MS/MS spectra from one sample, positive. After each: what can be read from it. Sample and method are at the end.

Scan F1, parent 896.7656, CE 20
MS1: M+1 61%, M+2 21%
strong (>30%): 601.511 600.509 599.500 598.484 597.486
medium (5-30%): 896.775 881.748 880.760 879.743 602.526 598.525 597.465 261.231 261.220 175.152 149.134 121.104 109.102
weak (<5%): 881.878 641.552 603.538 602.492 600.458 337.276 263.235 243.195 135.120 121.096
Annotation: Main product ions: 599.500 C39H67O4+, 597.486 C39H65O4+. Ion formula C57H102NO6+; adduct and structure open. Likely class: Glycerolipids. Confidence 1.00. It comes off at 476 s.

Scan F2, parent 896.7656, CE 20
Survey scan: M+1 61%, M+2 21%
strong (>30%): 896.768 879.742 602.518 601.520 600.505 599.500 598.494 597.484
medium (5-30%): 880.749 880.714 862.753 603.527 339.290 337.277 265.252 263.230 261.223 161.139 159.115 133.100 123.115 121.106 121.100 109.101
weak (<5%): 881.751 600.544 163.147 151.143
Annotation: Assigned ions: 879.742 C57H99O6+, 602.518 C38H68NO4+, 601.520 C39H69O4+, 599.500 C39H67O4+, 597.484 C39H65O4+, 261.223 C18H29O+. Ion formula C57H102NO6+; adduct and structure open. Likely class: Glycerolipids. Confidence 1.00. It comes off at 477 s.

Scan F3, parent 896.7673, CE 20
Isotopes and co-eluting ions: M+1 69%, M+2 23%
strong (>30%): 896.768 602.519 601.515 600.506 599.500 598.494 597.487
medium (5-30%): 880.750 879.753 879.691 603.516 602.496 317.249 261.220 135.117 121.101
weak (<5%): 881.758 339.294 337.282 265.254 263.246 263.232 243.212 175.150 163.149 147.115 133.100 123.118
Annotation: Fragments: 599.500 C39H67O4+, 597.487 C39H65O4+. Ion formula C57H102NO6+; adduct and structure open. Likely class: Glycerolipids. Confidence 1.00. It comes off at 478 s.

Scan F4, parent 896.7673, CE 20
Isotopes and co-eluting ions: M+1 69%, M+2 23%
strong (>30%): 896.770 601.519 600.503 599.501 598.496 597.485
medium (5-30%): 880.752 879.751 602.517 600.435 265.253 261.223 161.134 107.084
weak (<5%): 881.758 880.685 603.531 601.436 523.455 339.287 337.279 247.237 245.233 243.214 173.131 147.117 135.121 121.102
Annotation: Main product ions: 879.751 C57H99O6+, 602.517 C38H68NO4+, 601.519 C39H69O4+, 599.501 C39H67O4+, 597.485 C39H65O4+, 261.223 C18H29O+. Ion formula C57H102NO6+; adduct and structure open. Likely class: Glycerolipids. Confidence 1.00. It comes off at 478 s.

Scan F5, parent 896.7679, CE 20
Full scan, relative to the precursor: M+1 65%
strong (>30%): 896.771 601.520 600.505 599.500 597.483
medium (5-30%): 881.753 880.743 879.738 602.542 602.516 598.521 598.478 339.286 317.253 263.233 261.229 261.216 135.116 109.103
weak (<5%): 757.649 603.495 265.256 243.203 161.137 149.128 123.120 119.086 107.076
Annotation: Peaks explained: 599.500 C39H67O4+, 597.483 C39H65O4+. Ion formula C57H102NO6+; adduct and structure open. Likely class: Glycerolipids. Confidence 1.00. It comes off at 479 s.

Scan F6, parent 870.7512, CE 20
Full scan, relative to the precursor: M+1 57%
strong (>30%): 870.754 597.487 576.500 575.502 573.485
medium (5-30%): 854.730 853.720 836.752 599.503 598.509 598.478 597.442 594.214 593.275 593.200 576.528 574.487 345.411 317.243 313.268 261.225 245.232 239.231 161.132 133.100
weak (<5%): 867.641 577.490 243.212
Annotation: Assigned ions: 597.487 C39H65O4+, 576.500 C36H66NO4+, 575.502 C37H67O4+, 573.485 C37H65O4+. Ion formula C55H100NO6+; adduct and structure open. Likely class: Glycerolipids. Confidence 0.98. It comes off at 479 s.

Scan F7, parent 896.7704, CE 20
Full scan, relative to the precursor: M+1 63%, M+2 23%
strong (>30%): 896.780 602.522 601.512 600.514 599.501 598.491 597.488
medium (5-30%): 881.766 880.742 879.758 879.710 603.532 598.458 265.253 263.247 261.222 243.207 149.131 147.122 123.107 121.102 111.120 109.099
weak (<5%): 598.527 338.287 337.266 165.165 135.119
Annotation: Peaks explained: 599.501 C39H67O4+, 597.488 C39H65O4+. Ion formula C57H102NO6+; adduct and structure open. Likely class: Glycerolipids. Confidence 1.00. It comes off at 480 s.

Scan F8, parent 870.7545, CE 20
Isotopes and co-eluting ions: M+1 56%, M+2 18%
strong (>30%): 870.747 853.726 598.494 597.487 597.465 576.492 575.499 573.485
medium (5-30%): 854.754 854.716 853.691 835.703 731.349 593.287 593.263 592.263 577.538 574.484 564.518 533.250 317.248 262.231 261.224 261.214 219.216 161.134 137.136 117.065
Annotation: Assigned ions: 597.487 C39H65O4+, 575.499 C37H67O4+, 573.485 C37H65O4+. Ion formula C55H100NO6+; adduct and structure open. Likely class: Glycerolipids. Confidence 0.99. It comes off at 480 s.

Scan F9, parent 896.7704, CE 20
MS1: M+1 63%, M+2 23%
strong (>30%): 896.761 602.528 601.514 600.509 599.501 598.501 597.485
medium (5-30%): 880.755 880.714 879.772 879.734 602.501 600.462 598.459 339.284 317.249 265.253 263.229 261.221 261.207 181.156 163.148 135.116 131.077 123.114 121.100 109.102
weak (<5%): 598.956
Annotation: Fragments: 601.514 C39H69O4+, 599.501 C39H67O4+, 598.501 C35H68NO6+, 597.485 C39H65O4+, 261.221 C18H29O+, 135.116 C10H15+. Ion formula C57H102NO6+; adduct and structure open. Likely class: Glycerolipids. Confidence 1.00. It comes off at 480 s.

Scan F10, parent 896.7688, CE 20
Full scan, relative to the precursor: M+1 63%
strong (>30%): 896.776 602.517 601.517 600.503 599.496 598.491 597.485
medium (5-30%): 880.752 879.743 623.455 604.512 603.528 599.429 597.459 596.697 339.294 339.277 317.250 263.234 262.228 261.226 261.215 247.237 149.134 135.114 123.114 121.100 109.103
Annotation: Peaks explained: 879.743 C57H99O6+, 603.528 C39H71O4+, 602.517 C38H68NO4+, 601.517 C39H69O4+, 600.503 C38H66NO4+, 597.485 C39H65O4+. Ion formula C57H102NO6+; adduct and structure open. Likely class: Glycerolipids. Confidence 1.00. It comes off at 481 s.

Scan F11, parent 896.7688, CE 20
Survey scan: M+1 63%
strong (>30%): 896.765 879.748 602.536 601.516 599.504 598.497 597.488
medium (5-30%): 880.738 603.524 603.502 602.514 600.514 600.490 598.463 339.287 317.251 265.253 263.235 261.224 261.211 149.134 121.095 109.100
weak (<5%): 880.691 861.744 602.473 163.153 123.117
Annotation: Main product ions: 879.748 C57H99O6+, 601.516 C39H69O4+, 599.504 C39H67O4+, 597.488 C39H65O4+. Ion formula C57H102NO6+; adduct and structure open. Likely class: Glycerolipids. Confidence 1.00. It comes off at 481 s.

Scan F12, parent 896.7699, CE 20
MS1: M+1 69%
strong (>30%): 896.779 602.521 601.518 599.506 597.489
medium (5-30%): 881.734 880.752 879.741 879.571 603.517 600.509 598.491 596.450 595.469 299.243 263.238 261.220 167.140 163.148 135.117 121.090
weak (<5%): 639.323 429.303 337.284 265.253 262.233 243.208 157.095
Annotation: Assigned ions: 879.741 C57H99O6+, 601.518 C39H69O4+, 599.506 C39H67O4+, 597.489 C39H65O4+. Ion formula C57H102NO6+; adduct and structure open. Likely class: Glycerolipids. Confidence 1.00. It comes off at 481 s.

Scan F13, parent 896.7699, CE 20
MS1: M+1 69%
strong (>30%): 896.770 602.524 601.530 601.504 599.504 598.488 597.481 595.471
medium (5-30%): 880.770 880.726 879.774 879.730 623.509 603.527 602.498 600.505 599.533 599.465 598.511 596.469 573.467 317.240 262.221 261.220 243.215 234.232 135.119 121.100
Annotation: Assigned ions: 599.504 C39H67O4+, 598.488 C38H64NO4+. Ion formula C57H102NO6+; adduct and structure open. Likely class: Glycerolipids. Confidence 0.95. It comes off at 481 s.

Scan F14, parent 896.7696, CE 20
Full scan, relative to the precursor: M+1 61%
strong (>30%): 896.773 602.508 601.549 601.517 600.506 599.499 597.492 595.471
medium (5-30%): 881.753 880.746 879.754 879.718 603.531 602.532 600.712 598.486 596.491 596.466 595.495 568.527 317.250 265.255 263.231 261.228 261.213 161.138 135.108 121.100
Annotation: Assigned ions: 601.517 C39H69O4+, 599.499 C39H67O4+, 597.492 C39H65O4+. Ion formula C57H102NO6+; adduct and structure open. Likely class: Glycerolipids. Confidence 0.97. It comes off at 482 s.

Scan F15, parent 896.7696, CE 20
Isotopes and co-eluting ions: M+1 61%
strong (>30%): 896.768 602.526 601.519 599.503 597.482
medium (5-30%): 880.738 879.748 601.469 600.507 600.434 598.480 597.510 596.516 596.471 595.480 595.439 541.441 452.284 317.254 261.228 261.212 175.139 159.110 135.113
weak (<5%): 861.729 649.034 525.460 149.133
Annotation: Lipid: TG 54:6 (C57H98O6, [M+NH4]+). Sum composition; the individual chains are not resolved. It comes off at 482 s.

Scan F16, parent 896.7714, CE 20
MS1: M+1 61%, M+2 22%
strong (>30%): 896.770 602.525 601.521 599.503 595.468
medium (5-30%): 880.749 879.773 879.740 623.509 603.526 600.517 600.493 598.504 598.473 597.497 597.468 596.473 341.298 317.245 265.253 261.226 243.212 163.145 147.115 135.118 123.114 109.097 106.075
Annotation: Fragment formulas: 601.521 C39H69O4+, 600.493 C38H66NO4+, 599.503 C39H67O4+, 595.468 C39H63O4+. Ion formula C57H102NO6+; adduct and structure open. Likely class: Glycerolipids. Confidence 0.99. It comes off at 482 s.

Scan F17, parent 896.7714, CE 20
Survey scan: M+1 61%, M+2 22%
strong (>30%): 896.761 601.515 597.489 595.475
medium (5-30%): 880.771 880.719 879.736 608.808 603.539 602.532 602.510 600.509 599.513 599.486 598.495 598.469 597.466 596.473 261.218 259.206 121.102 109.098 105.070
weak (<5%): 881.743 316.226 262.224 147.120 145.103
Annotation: Fragments: 602.532 C35H72NO6+, 601.515 C39H69O4+, 597.489 C39H65O4+, 595.475 C39H63O4+. Ion formula C57H102NO6+; adduct and structure open. Likely class: Glycerolipids. Confidence 0.95. It comes off at 483 s.

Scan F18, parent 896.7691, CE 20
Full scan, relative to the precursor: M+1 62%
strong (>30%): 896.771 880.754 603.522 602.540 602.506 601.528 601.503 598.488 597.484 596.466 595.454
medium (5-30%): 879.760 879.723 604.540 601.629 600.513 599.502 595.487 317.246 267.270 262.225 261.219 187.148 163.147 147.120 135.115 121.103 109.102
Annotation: Main product ions: 602.540 C35H72NO6+, 599.502 C39H67O4+, 598.488 C38H64NO4+, 597.484 C39H65O4+, 596.466 C38H62NO4+, 595.487 C36H67O6+. Ion formula C57H102NO6+; adduct and structure open. Likely class: Glycerolipids. Confidence 0.92. It comes off at 483 s.

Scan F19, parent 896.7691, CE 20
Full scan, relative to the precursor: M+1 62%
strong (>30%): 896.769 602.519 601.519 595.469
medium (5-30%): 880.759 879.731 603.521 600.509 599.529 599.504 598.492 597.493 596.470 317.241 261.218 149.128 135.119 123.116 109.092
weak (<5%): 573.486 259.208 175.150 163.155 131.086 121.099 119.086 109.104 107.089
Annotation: Peaks explained: 602.519 C38H68NO4+, 601.519 C39H69O4+, 599.504 C39H67O4+, 597.493 C39H65O4+, 595.469 C39H63O4+, 123.116 C9H15+. Ion formula C57H102NO6+; adduct and structure open. Likely class: Glycerolipids. Confidence 0.99. It comes off at 483 s.

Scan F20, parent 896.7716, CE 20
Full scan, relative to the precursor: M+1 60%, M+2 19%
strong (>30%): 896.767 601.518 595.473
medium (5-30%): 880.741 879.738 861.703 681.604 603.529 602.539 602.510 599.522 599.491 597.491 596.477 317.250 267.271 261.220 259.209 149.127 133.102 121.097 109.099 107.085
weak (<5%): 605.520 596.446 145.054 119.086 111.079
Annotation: Assigned ions: 602.539 C35H72NO6+, 602.510 C38H68NO4+, 601.518 C39H69O4+, 595.473 C39H63O4+. Ion formula C57H102NO6+; adduct and structure open. Likely class: Glycerolipids. Confidence 0.98. It comes off at 484 s.

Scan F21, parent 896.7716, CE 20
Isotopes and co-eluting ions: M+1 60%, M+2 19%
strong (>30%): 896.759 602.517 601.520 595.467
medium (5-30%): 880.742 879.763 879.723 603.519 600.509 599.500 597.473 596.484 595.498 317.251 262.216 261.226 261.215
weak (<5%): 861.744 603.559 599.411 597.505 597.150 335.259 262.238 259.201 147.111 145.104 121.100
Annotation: Assigned ions: 602.517 C38H68NO4+, 601.520 C39H69O4+, 595.467 C39H63O4+. Ion formula C57H102NO6+; adduct and structure open. Likely class: Glycerolipids. Confidence 0.99. It comes off at 484 s.

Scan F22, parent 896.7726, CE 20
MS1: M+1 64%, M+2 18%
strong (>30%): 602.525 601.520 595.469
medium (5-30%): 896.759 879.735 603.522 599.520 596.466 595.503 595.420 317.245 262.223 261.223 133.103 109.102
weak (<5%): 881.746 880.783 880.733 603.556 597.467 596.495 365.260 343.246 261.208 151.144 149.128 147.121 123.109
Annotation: Lipid: TG 54:6 (C57H98O6, [M+NH4]+). Sum composition; the individual chains are not resolved. It comes off at 484 s.

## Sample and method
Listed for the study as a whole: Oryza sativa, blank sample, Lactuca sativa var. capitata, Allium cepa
Acquired on: Waters Xevo G2 Q-Tof
Sample: tissue: leaf, stem; cultivar: Aurum; organism: Cucurbita pepo var. melopepo; growth med: soil (promix and vermiculite)
Data set: Food lipidomics for 155 agricultural plant products
Accession: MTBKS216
